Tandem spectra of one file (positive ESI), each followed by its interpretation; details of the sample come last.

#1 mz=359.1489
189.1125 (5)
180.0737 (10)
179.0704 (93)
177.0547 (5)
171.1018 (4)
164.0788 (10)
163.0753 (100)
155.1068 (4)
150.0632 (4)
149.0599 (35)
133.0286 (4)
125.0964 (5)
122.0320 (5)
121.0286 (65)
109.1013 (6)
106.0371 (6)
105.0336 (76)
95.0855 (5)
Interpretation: Assigned ions: 179.0704 C10H11O3+, 163.0753 C10H11O2+, 121.0286 C7H5O2+, 105.0336 C7H5O+. Ion C20H23O6+, likely [M+H]+ of C20H22O6; structure open. Likely class: Benzene and substituted derivatives. Confidence 0.97. RT = 4.8 min

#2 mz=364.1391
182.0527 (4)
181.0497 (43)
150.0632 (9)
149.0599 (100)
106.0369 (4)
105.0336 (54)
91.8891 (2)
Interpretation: Fragments: 149.0599 C9H9O2+, 105.0336 C7H5O+. Ion C18H22NO7+, likely [M+NH4]+ of C18H18O7; structure open. Likely class: Benzene and substituted derivatives. Confidence 0.99. RT = 4.8 min

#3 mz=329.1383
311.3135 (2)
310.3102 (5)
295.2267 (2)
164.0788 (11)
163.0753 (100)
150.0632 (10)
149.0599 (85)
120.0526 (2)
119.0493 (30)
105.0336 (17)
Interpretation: Assigned ions: 163.0753 C10H11O2+, 149.0599 C9H9O2+, 119.0493 C8H7O+. The ion is C19H21O5+. Likely class: Benzene and substituted derivatives. Confidence 1.00. RT = 5.3 min

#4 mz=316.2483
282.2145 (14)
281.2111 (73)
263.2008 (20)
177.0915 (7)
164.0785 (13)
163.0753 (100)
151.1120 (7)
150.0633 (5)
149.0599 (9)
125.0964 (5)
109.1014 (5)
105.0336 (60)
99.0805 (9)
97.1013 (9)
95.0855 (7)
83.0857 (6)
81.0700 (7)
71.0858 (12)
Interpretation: Assigned ions: 281.2111 C17H29O3+, 163.0753 C10H11O2+, 105.0336 C7H5O+. Ion C17H34NO4+, likely [M+NH4]+ of C17H30O4; structure open. Confidence 0.95. RT = 4.9 min

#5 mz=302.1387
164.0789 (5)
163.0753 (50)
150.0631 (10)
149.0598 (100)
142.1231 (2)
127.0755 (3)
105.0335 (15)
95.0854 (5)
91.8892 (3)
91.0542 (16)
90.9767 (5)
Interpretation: Fragments: 163.0753 C10H11O2+, 149.0598 C9H9O2+. Ion C17H20NO4+, likely [M+NH4]+ of C17H16O4; structure open. Confidence 0.97. RT = 4.7 min.
Possible structures for C17H16O4 [M+NH4]+ (probability): 2-(2-phenylacetyl)oxyethyl benzoate, O=C(Cc1ccccc1)OCCOC(=O)c1ccccc1 0.39 | none of these 0.61

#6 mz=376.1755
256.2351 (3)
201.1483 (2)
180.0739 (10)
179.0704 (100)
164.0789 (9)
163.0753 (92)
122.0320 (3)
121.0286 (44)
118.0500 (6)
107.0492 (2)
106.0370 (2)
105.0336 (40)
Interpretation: Assigned ions: 179.0704 C10H11O3+, 163.0753 C10H11O2+, 121.0286 C7H5O2+, 105.0336 C7H5O+. Ion C20H26NO6+, likely [M+NH4]+ of C20H22O6; structure open. Likely class: Benzene and substituted derivatives. Confidence 0.99. RT = 4.9 min

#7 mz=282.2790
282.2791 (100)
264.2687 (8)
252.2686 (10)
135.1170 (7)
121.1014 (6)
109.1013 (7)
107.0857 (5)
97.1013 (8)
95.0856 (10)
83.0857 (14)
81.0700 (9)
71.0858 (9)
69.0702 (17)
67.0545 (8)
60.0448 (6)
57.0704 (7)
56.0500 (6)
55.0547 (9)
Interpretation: Peaks explained: 83.0857 C6H11+, 69.0702 C5H9+. The ion is C18H36NO+. Confidence 1.00. RT = 4.8 min

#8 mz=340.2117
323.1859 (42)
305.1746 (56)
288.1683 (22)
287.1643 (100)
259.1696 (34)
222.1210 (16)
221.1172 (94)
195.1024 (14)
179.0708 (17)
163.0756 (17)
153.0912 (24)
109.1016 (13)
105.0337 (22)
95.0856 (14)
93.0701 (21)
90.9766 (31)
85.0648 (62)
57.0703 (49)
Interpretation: Main product ions: 323.1859 C18H27O5+, 305.1746 C18H25O4+, 287.1643 C18H23O3+, 221.1172 C13H17O3+, 85.0648 C5H9O+, 57.0703 C4H9+. Ion C18H30NO5+, likely [M+NH4]+ of C18H26O5; structure open. Confidence 0.95. RT = 4.8 min

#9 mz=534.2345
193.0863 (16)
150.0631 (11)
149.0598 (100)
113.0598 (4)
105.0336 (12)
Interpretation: Peaks explained: 193.0863 C11H13O3+, 149.0598 C9H9O2+, 105.0336 C7H5O+. Ion C27H36NO10+, likely [M+NH4]+ of C27H32O10; structure open. Confidence 0.97. RT = 5.3 min.
Possible structures for C27H32O10 [M+NH4]+ (probability): O=C(CCCC(=O)OCCOCCOC(=O)c1ccccc1)OCCOCCOC(=O)c1ccccc1 (in silico) 0.20 | none of these 0.80

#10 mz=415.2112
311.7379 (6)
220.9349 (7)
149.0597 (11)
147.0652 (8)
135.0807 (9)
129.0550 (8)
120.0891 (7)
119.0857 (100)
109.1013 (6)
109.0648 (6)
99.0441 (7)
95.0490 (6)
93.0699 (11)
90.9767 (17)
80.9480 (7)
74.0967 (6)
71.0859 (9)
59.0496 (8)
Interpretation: Fragments: 149.0597 C9H9O2+, 147.0652 C6H11O4+, 135.0807 C9H11O+, 119.0857 C9H11+, 93.0699 C7H9+, 71.0859 C5H11+. The ion is C24H31O6+. Confidence 0.97. RT = 5.0 min

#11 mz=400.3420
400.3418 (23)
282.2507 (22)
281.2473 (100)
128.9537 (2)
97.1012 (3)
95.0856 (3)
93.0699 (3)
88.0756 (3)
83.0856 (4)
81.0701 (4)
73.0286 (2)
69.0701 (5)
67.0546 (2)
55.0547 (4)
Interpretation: The ion is C23H46NO4+. Confidence 0.99. RT = 5.0 min.
Possible structures for C23H46NO4 [M]+ (probability): 2-[(3S)-3-acetyloxyhexadecanoyl]oxyethyl-trimethylazanium, CCCCCCCCCCCCCC(CC(=O)OCC[N+](C)(C)C)OC(C)=O 0.18 | none of these 0.82

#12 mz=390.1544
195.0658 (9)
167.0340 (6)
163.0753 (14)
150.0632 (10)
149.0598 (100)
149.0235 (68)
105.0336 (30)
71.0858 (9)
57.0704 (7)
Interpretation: Best ion formula, uncertain: C20H24NO7+. Confidence 0.80. RT = 5.2 min

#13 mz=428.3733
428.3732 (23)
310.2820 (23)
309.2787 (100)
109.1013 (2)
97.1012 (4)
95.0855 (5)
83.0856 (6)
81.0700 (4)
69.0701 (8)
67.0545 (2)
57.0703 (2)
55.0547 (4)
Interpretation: Fragment formulas: 309.2787 C20H37O2+, 83.0856 C6H11+, 69.0701 C5H9+. The ion is C25H50NO4+. Confidence 0.99. RT = 5.4 min

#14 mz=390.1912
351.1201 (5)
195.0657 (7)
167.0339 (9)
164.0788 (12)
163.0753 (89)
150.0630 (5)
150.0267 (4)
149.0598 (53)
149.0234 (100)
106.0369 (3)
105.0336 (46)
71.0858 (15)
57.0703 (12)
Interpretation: Assigned ions: 163.0753 C10H11O2+, 149.0598 C9H9O2+, 149.0234 C8H5O3+, 105.0336 C7H5O+. The ion is C21H28NO6+. Likely class: Benzene and substituted derivatives. Confidence 1.00. RT = 5.3 min

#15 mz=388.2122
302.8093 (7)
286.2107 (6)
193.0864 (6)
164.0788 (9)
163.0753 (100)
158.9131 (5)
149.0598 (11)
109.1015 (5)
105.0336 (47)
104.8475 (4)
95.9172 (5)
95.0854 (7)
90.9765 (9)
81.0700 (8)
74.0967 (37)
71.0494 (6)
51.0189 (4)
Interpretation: Main product ions: 163.0753 C10H11O2+, 149.0598 C9H9O2+, 105.0336 C7H5O+, 74.0967 C4H12N+. The ion is C22H30NO5+. Confidence 0.90. RT = 5.4 min

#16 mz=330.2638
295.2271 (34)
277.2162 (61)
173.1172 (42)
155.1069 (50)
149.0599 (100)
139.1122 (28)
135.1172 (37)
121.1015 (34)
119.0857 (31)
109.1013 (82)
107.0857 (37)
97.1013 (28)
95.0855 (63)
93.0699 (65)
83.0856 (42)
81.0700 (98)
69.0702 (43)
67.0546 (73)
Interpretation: The ion is C18H36NO4+. Confidence 1.00. RT = 4.8 min

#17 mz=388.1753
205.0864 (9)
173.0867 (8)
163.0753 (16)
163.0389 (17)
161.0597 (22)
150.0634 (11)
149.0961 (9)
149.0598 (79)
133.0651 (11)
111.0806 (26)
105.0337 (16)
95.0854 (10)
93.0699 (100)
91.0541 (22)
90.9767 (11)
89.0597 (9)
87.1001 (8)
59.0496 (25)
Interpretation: Main product ions: 149.0598 C9H9O2+, 111.0806 C7H11O+, 93.0699 C7H9+, 59.0496 C3H7O+. Ion C21H26NO6+, likely [M+NH4]+ of C21H22O6; structure open. Confidence 0.92. RT = 4.8 min

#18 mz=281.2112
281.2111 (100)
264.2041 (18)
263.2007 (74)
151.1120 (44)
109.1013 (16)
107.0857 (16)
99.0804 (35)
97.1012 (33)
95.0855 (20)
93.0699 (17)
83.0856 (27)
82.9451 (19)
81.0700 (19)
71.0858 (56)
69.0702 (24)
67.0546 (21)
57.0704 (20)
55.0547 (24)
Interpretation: Main product ions: 263.2007 C17H27O2+, 151.1120 C10H15O+, 71.0858 C5H11+. The ion is C17H29O3+. Confidence 1.00. RT = 4.9 min

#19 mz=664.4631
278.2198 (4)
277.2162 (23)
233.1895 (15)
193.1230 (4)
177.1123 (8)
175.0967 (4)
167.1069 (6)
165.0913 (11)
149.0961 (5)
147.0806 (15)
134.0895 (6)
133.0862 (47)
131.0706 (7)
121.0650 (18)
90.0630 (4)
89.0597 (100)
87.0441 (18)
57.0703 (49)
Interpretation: Peaks explained: 277.2162 C18H29O2+, 133.0862 C6H13O3+, 89.0597 C4H9O2+, 57.0703 C4H9+. Ion C34H66NO11+, likely [M+NH4]+ of C34H62O11; structure open. Confidence 0.97. RT = 5.4 min.
Possible structures for C34H62O11 [M+NH4]+ (probability): Oxtoxynol-10, CC(C)(C)CC(C)(C)c1ccc(OCCOCCOCCOCCOCCOCCOCCOCCOCCOCCO)cc1 0.48 | CCCCCCCCc1ccc(OCCOCCOCCOCCOCCOCCOCCOCCOCCOCCO)cc1 0.10 | none of these 0.42

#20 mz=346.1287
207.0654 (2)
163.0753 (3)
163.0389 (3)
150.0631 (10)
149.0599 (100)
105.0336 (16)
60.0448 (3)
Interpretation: Main product ions: 149.0599 C9H9O2+, 105.0336 C7H5O+. Ion C18H20NO6+, likely [M+NH4]+ of C18H16O6; structure open. Likely class: Benzene and substituted derivatives. Confidence 0.99. RT = 5.1 min

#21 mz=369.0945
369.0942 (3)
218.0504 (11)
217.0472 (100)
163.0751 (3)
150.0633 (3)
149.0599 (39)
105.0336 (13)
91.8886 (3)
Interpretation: Ion C18H18NaO7+, likely [M+Na]+ of C18H18O7; structure open. Likely class: Benzene and substituted derivatives. This ion alone may not settle the call. Confidence 0.93. RT = 4.8 min

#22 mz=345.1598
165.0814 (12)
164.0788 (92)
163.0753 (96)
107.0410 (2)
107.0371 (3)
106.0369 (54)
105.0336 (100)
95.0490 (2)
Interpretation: Unassigned. RT = 5.5 min

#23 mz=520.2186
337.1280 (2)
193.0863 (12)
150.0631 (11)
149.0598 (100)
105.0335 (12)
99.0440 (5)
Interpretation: Assigned ions: 193.0863 C11H13O3+, 149.0598 C9H9O2+, 105.0335 C7H5O+, 99.0440 C5H7O2+. Ion C26H34NO10+, likely [M+NH4]+ of C26H30O10; structure open. Likely class: Benzene and substituted derivatives. Confidence 0.97. RT = 5.1 min.
Possible structures for C26H30O10 [M+NH4]+ (probability): O=C(CCC(=O)OCCOCCOC(=O)c1ccccc1)OCCOCCOC(=O)c1ccccc1 (in silico) 0.23 | none of these 0.77

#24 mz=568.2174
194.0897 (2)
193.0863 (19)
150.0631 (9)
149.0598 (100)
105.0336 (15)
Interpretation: Assigned ions: 193.0863 C11H13O3+, 149.0598 C9H9O2+, 105.0336 C7H5O+. Ion C30H34NO10+, likely [M+NH4]+ of C30H30O10; structure open. Confidence 0.99. RT = 5.5 min.
Possible structures for C30H30O10 [M+NH4]+ (probability): O=C(OCCOCCOC(=O)c1ccccc1C(=O)OCCOCCOC(=O)c1ccccc1)c1ccccc1 (in silico) 0.19 | none of these 0.81

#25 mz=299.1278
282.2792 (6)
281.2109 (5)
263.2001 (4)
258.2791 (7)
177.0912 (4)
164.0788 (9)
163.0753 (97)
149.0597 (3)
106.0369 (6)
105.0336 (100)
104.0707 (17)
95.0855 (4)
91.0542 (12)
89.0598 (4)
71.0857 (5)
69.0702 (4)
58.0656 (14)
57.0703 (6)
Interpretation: Fragments: 163.0753 C10H11O2+, 105.0336 C7H5O+, 91.0542 C7H7+. Ion C18H19O4+, likely [M+H]+ of C18H18O4; structure open. Confidence 0.95. RT = 4.9 min

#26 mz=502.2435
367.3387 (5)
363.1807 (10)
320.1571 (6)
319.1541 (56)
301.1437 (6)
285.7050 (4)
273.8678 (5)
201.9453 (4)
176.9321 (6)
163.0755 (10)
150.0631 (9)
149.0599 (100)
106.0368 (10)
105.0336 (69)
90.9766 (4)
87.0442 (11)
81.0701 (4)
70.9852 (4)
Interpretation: Fragment formulas: 363.1807 C20H27O6+, 319.1541 C18H23O5+, 163.0755 C10H11O2+, 149.0599 C9H9O2+, 105.0336 C7H5O+, 87.0442 C4H7O2+. Ion C27H36NO8+, likely [M+NH4]+ of C27H32O8; structure open. Confidence 0.95. RT = 5.2 min.
Possible structures for C27H32O8 [M+NH4]+ (probability): O=C(CCCCCCCC(=O)OCCOC(=O)c1ccccc1)OCCOC(=O)c1ccccc1 (in silico) 0.17 | none of these 0.83

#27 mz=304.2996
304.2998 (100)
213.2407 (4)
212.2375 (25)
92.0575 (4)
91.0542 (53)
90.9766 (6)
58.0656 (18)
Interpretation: Fragment formulas: 212.2375 C14H30N+, 91.0542 C7H7+. [M]+ of C21H38N: Benzododecinium, CCCCCCCCCCCC[N+](C)(C)Cc1ccccc1, or an isomer much like it. Confidence 0.95. RT = 5.0 min.
Possible structures for C21H38N [M]+ (probability): Benzododecinium, CCCCCCCCCCCC[N+](C)(C)Cc1ccccc1 0.95 | none of these 0.05

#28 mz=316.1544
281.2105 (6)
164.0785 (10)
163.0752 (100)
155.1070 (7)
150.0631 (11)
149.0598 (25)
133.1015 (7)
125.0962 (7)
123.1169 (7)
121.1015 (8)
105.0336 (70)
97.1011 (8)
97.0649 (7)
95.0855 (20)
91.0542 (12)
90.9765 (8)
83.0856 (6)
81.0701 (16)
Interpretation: Peaks explained: 163.0752 C10H11O2+, 149.0598 C9H9O2+, 105.0336 C7H5O+. Ion C18H22NO4+, likely [M+NH4]+ of C18H18O4; structure open. Confidence 0.95. RT = 4.9 min

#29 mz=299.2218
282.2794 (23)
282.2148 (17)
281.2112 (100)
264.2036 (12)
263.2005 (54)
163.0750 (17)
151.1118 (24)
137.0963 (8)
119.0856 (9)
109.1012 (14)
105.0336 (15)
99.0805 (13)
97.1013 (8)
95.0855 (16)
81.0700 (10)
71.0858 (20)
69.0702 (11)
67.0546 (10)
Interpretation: Ion C17H31O4+, likely [M+H]+ of C17H30O4; structure open. Confidence 0.95. RT = 4.9 min

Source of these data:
Organism: Homo sapiens
Mass spectrometer: Q Exactive
Preparation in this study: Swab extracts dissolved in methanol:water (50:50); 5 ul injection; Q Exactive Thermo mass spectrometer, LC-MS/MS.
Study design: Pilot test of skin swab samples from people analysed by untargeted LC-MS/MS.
Method: Q Exactive, LC-MS/MS
Extract: methanol:water (50:50)
Material: skin swab
Study: CMI Loreal pilot swab samples test
